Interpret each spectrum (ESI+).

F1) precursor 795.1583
117.034(0.10) = C8H5O+,145.033(0.10),177.054(0.52) = C10H9O3+,178.055(0.13),183.032(0.06),199.039(0.17) = C12H7O3+,215.016(0.06),233.029(0.21) = C8H9O8+,259.142(0.04),282.977(0.05) = C3H7O15+,311.051(0.04),404.998(0.07),406.182(0.10),409.000(0.05),409.074(1.00),410.078(0.23),425.981(0.04),647.867(0.04)
Composition C32H36NaO22+; not identified further. Class: Organooxygen compounds. tR 1.7 min.

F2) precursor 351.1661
115.093(0.01),130.095(0.01),143.051(0.01),145.024(0.04) = C4H5N2O4+,146.030(0.01),149.063(0.02),158.072(0.01),158.088(0.01),159.021(0.01),175.089(0.01),175.116(0.10),176.120(0.01),177.054(0.25) = C10H9O3+,178.058(0.04),220.094(0.01),239.115(0.01),334.131(0.01),351.166(1.00) = C16H23N4O5+ (precursor)
Ion C16H23N4O5+, likely [M+H]+ of C16H22N4O5; structure open. Class: Carboxylic acids and derivatives. tR 1.4 min.
Ranked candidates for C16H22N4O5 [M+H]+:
COc1cc(C=CC(=O)NC(CCCNC(=N)N)C(=O)O)ccc1O (in silico) (20%)
COc1ccc(C=CC(=O)NC(CCCN=C(N)N)C(=O)O)cc1O (6%)
none of these (74%)

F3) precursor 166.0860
78.987(0.09),84.963(0.12),114.043(0.10),120.081(1.00) = C8H10N+ (loss of CH2O2),120.978(0.10),121.088(0.09),130.975(0.13),144.004(0.12),146.009(0.13),154.009(0.07),155.020(0.14),155.082(0.10),166.086(0.63) = C9H12NO2+ (precursor)
Ion C9H12NO2+, likely [M+H]+ of C9H11NO2; structure open. tR 0.7 min.

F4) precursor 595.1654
295.061(0.10) = C17H11O5+,307.060(0.09) = C18H11O5+,325.072(0.15),337.070(0.11) = C19H13O6+,351.091(0.08) = C13H19O11+,379.081(0.09),391.082(0.10) = C15H19O12+,421.095(0.08) = C16H21O13+,427.102(0.11) = C22H19O9+,457.116(0.27) = C16H25O15+,475.121(0.14) = C23H23O11+,481.118(0.08) = C18H25O15+,511.122(0.09) = C26H23O11+ (loss of CH8O4),541.137(0.13) = C27H25O12+ (loss of 3 H2O),559.146(0.24) = C27H27O13+ (loss of 2 H2O),577.158(0.46) = C27H29O14+ (loss of H2O),578.166(0.15),595.169(1.00) = C27H31O15+ (precursor)
Putatively Vicenin 2 (C27H30O15, [M+H]+): O=c1cc(-c2ccc(O)cc2)oc2c(C3OC(CO)C(O)C(O)C3O)c(O)c(C3OC(CO)C(O)C(O)C3O)c(O)c12. tR 1.8 min.

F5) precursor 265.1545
89.109(0.03),117.033(0.03),145.028(0.16) = C9H5O2+,149.058(0.03),177.054(1.00) = C10H9O3+ feruloyl acylium,178.057(0.07),248.131(0.09),265.154(0.93) = C14H21N2O3+ (precursor)
[M+H]+ of C14H20N2O3: Feruloylputrescine, COc1cc(C=CC(=O)NCCCCN)ccc1O. Class: Cinnamic acids and derivatives. tR 1.5 min.
Ranked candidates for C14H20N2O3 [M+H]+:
Feruloylputrescine, COc1cc(C=CC(=O)NCCCCN)ccc1O (99%)
none of these (1%)

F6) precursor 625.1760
195.019(0.22),319.083(0.32) = C16H15O7+,325.070(0.23) = C18H13O6+,352.057(0.20),355.084(0.35) = C12H19O12+,367.077(0.23) = C20H15O7+,392.092(0.20),409.089(0.34),433.138(0.19),447.105(0.19) = C25H19O8+,466.142(0.20),469.107(0.21),487.117(0.52) = C24H23O11+,607.162(0.55) = C28H31O15+ (loss of H2O),608.166(0.35),622.044(0.54),622.170(0.19),625.176(1.00) = C28H33O16+ (precursor)
Composition C28H33O16+; not identified further. tR 1.9 min.

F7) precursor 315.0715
77.042(0.09),105.034(1.00) = C7H5O+,106.048(0.08),119.033(0.08) = C4H7O4+,124.053(0.11),147.031(0.12),149.053(0.08),153.056(0.11),195.066(0.16) = C10H11O4+,200.935(0.08),210.882(0.06),257.036(0.10),274.922(0.10),293.045(0.10),297.003(0.09),297.060(0.07) = C13H13O8+ (loss of H2O),298.073(0.10)
Composition C13H15O9+; not identified further. This ion alone may not settle the call. tR 1.1 min.

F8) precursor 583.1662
117.041(0.19),121.028(0.19) = C7H5O2+,177.057(0.21),191.039(0.25),193.050(0.28) = C10H9O4+,195.034(0.22),219.028(0.24) = C11H7O5+,283.060(0.33) = C16H11O5+,297.062(0.20) = C13H13O8+,313.064(0.40),331.085(0.64) = C10H19O12+,332.083(0.29),353.943(0.17),403.037(0.18),415.100(0.44) = C21H19O9+,433.113(1.00) = C21H21O10+,451.126(0.62) = C21H23O11+,452.127(0.24)
Composition C26H31O15+; not identified further. tR 1.8 min.

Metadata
Species: Citrus sinensis
Instrument: maXis 4G
Sample: material: leaf; extract: ethanol (100%)
Dataset: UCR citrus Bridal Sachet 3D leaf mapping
Keywords: citrus, orange, HLB, greening, leaf
